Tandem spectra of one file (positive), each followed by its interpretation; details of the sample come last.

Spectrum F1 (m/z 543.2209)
strong (>30%): 283.1087 284.1134 [C13H18NO6+]
medium (5-30%): 152.1083 [C9H14NO+] 238.0564 299.0713 [C20H11O3+] 301.0742 316.3113 317.0934 318.0925 335.1076 [C13H18N3NaO6+•] 336.0984 345.0688 346.0763 351.0217 364.0966 [C22H15NNaO3+] 364.1908 499.1689
weak (<5%): 358.1034
What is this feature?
Ion formula C28H32N4NaO6+; adduct and structure open. Another ion of the same compound would help confirm this. Elutes at 92 s.

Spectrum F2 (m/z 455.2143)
strong (>30%): 215.1398 [C10H19N2O3+]
medium (5-30%): 167.0822 [C8H11N2O2+] 195.0792 209.0998 216.1444 229.1037 [C6H17N2O7+]
weak (<5%): 102.0582 129.0633 168.0650 169.1193 180.1025 213.0853 217.1440 252.0883 255.1002 292.1346 [C19H18NO2+] 320.1316 344.6528
Annotation?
Ion C20H31N4O8+, likely [M+H]+ of C20H30N4O8; structure open. Likely class: Polypeptides. Elutes at 138 s.
Chance of each structure for C20H30N4O8 [M+H]+: CC(C)C(NC(=O)C1CCCN1C(=O)C(CCC(=O)O)NC(=O)C1CCC(=O)N1)C(=O)O (in silico) 22%; other 78%

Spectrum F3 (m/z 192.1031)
strong (>30%): 150.0918 [C9H12NO+ (loss of C2H2O)] 192.1023 [C11H14NO2+ (precursor)]
medium (5-30%): 106.0675 107.0742 [C7H9N+•] 108.0821 [C7H10N+ (loss of C4H4O2)] 134.0602 [C8H8NO+ (loss of C3H6O)] 149.0839 [C9H11NO+•] 151.0961 174.0909 [C11H12NO+ (loss of H2O)]
weak (<5%): 120.0849 121.0901 122.0986 132.0814 [C9H10N+ (loss of C2H4O2)] 136.0462 144.0509 149.0610 150.1886 181.0730
Which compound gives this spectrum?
Ion formula C11H14NO2+; adduct and structure open. Likely class: Pyridines and derivatives. Elutes at 145 s.

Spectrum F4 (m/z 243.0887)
strong (>30%): 172.0880 [C10H10N3+ (loss of C2HNO2)] 198.0670 [C11H8N3O+ (loss of CH3NO)] 243.0866 [C12H11N4O2+ (precursor)]
medium (5-30%): 130.0674 145.0762 [C9H9N2+ (loss of C3H2N2O2)] 170.0731 171.0757 173.0909 190.1005 197.0839 [C11H9N4+ (loss of CH2O2)] 199.0690 200.0816 [C11H10N3O+ (loss of HNCO)] 216.0775 [C11H10N3O2+ (loss of HCN)] 217.0757
weak (<5%): 118.0679 145.0493 157.0710 226.0584
What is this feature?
Level 2: lumichrome | C12H10N4O2 | [M+H]+ | Cc1cc2nc3nc(O)nc(O)c3nc2cc1C Stereochemistry is not determined. Class: Organoheterocyclic compounds > Pteridines and derivatives. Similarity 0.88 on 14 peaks. Elutes at 201 s.

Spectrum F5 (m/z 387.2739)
strong (>30%): 178.1197 [C9H17NNaO+] 205.1320 [C10H18N2NaO+]
medium (5-30%): 120.0810 [C8H10N+] 172.1346 [C9H18NO2+] 206.1356
weak (<5%): 102.0836 123.1195 133.1061 156.1179 173.1398 179.1258 186.1507 205.0339 205.0832 218.0962 239.1800 289.2632 304.1281
Identity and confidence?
Ion formula C20H36N4NaO2+; adduct and structure open. Elutes at 213 s.

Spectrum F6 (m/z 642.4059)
strong (>30%): 238.1804 [C14H24NO2+] 307.2029 [C17H27N2O3+]
medium (5-30%): 115.0859 [C5H11N2O+] 141.1001 153.0659 [C7H9N2O2+] 155.1425 [C10H19O+] 157.0597 159.1148 160.1197 175.0716 [C6H11N2O4+] 231.1670 239.1828 256.1313 308.2052 325.2130 [C17H29N2O4+] 358.2112 [C15H28N5O5+] 376.2216 394.2293 [C15H32N5O7+]
Best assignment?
Ion C31H56N5O9+, likely [M+H]+ of C31H55N5O9; structure open. Likely class: Peptidomimetics. Elutes at 322 s.
Chance of each structure for C31H55N5O9 [M+H]+: Stephensiolide D, CCCCCCCCCC(=O)NC1C(=O)NC(CO)C(=O)NC(CO)C(=O)NC(C(C)C)C(=O)NC(C(C)CC)C(=O)OC1C 16%; other 84%

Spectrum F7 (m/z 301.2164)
strong (>30%): 133.1022 [C10H13+] 173.1339 [C13H17+]
medium (5-30%): 109.0997 117.0718 131.0871 147.1153 157.1050 159.1195 160.1221 171.1185 185.1351 211.1602 253.2087 282.3219
weak (<5%): 105.0617 148.1189 186.1383 199.1524
Identity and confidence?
Ion formula C20H29O2+; adduct and structure open. Likely class: Prenol lipids. Elutes at 403 s.

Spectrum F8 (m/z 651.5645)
strong (>30%): 115.0856 [C5H11N2O+] 351.3048 [C26H39+] 352.2915 369.3124 [C21H41N2O3+]
medium (5-30%): 109.0998 116.0716 [C5H10NO2+] 135.1197 141.0651 [C6H9N2O2+] 237.2260 305.2994 309.2928 333.2938 334.3051 351.2574 370.3172 387.3362 398.3465 651.5704 [C39H75N2O5+ (precursor)]
Best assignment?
Ion C39H75N2O5+, likely [M+H]+ of C39H74N2O5; structure open. Likely class: Carboxylic acids and derivatives. Elutes at 429 s.
Chance of each structure for C39H74N2O5 [M+H]+: CCCCCCCCC=CCCCCCCCC(=O)OC(CCCCCCCCCCCCC)CC(=O)NC(CCCN)C(=O)O (in silico) 9%; CCCCCCCCC=CCCCCCCCC(=O)OC(CCCCCCCC)CCCCCCC(=O)NC(CCCN)C(=O)O 7%; other 84%

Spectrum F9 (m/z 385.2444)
strong (>30%): 160.9951 273.1187 [C11H21N4S2+]
medium (5-30%): 95.0761 102.0119 120.9527 158.0900 161.9995 162.9986 163.0496 189.1053 231.1169 256.2638 273.1743 274.1251 275.1119 338.3517 340.3259
weak (<5%): 257.1812 [C12H25N4S+]
Which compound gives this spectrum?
Ion C19H37N4S2+, likely [M+H]+ of C19H36N4S2; structure open. Elutes at 516 s.
Chance of each structure for C19H36N4S2 [M+H]+: 4,6-bis(octylsulfanyl)-1,3,5-triazin-2-amine, CCCCCCCCSc1nc(N)nc(SCCCCCCCC)n1 37%; 6-(dioctylamino)-1H-1,3,5-triazine-2,4-dithione, CCCCCCCCN(CCCCCCCC)c1nc(=S)[nH]c(=S)[nH]1 11%; 6-[bis(2-ethylhexyl)amino]-1H-1,3,5-triazine-2,4-dithione, CCCCC(CC)CN(CC(CC)CCCC)c1nc(=S)[nH]c(=S)[nH]1 8%; CCCCC(CC)CSc1nc(N)nc(SCC(CC)CCCC)n1 (in silico) 6%; other 38%

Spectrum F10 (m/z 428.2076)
strong (>30%): 167.9947 [C7H6NS2+] 191.1446 [C13H19O+] 260.0201 [C13H10NOS2+] 316.0834 [C17H18NOS2+] 372.1444 [C21H26NOS2+ (loss of C4H8)] 428.2083 [C25H34NOS2+ (precursor)]
medium (5-30%): 135.0807 [C9H11O+] 149.0973 [C10H13O+] 163.1128 [C11H15O+] 166.9879 192.1488 261.0255 317.0864 318.0793 373.1469 374.1429
weak (<5%): 123.0791 205.1560
Which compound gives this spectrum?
Ion C25H34NOS2+, likely [M+H]+ of C25H33NOS2; structure open. Likely class: Benzothiazoles. Elutes at 516 s.

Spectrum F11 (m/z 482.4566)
strong (>30%): 198.2222 [C13H28N+]
medium (5-30%): 199.2255 244.2294
weak (<5%): 245.2350
What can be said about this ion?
Ion formula C30H60NO3+; adduct and structure open. Elutes at 564 s.

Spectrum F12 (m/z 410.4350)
strong (>30%): 284.2969 [C18H38NO+]
medium (5-30%): 206.1020 285.2999 326.3377 327.3622 [C22H47O+ (loss of C5H9N)]
weak (<5%): 102.0956 121.1066 126.0413 137.0464 174.1273 186.0323 197.1171 198.0934 256.2750 286.2980 327.3092 368.3853 408.4226
What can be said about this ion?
Ion C27H56NO+, likely [M+H]+ of C27H55NO; structure open. Likely class: Fatty Acyls. Elutes at 577 s.
Chance of each structure for C27H55NO [M+H]+: N-nonyloctadecanamide, CCCCCCCCCCCCCCCCCC(=O)NCCCCCCCCC 13%; N-(7-methyloctyl)octadecanamide, CCCCCCCCCCCCCCCCCC(=O)NCCCCCCC(C)C 4%; other 83%

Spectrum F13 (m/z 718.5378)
strong (>30%): 577.5233 [C37H69O4+] 578.5264 [C33H73NO4P+]
medium (5-30%): 95.0912 123.1192 129.1293 135.1216 195.0082 234.2317 239.2416 247.2445 265.2489 308.2838 435.1626 575.4745 577.6041 579.5032 [C36H67O5+] 579.5576 685.4900
Best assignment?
PE 34:1, C39H76NO8P, [M+H]+; phosphatidylethanolamine by its class-specific fragments. Only the total of carbons and double bonds is known. Elutes at 733 s.

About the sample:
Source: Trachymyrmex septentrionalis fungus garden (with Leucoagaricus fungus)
Acquired on: maXis
Latitude and longitude as deposited: 34.58 N, 78.45 W
Method: UPLC C18 reversed phase, maXis Q-TOF, ESI positive
Extract: dichloromethane-methanol 2:1
Health: healthy
Setting: North Carolina (colony collection site)
Material: fungus garden
Study: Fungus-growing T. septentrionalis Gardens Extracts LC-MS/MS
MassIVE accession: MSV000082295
